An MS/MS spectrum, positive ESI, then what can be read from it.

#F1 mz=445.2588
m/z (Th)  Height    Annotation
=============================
79.055    5.17      C6H7+
91.056    11.04
93.071    6.65
95.086    5.14      C7H11+
105.071   10.00     C8H9+
117.070   13.45     C9H9+
119.086   9.88      C9H11+
121.103   8.67
127.039   12.70     C6H7O3+
129.071   9.69      C10H9+
131.086   17.96     C10H11+
133.101   12.13     C10H13+
139.038   29.10
143.086   11.43     C11H11+
145.102   18.69     C11H13+
147.117   8.36      C11H15+
153.018   100.00    C7H5O4+
154.022   9.56
157.101   10.39     C12H13+
159.117   11.71     C12H15+
165.056   11.02     C9H9O3+
169.101   6.60      C13H13+
171.116   10.08     C13H15+
173.132   7.07
181.051   12.45
185.134   6.85      C14H17+
187.148   9.33      C14H19+
430.298   6.45
Best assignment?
C26H37O6+; most likely C26H36O6 as [M+H]+. No structure assigned. Confidence 0.92. Eluted at 336 s.

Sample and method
Source: Kyphosus hawaiiensis
Instrument: maXis
Study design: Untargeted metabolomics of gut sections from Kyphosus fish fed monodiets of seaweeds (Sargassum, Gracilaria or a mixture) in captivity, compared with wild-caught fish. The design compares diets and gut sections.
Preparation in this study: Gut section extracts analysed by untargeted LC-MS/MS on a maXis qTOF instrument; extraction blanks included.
Sample: material: gut (foregut or midgut); setting: wild-caught; treatment: wild diet
Project: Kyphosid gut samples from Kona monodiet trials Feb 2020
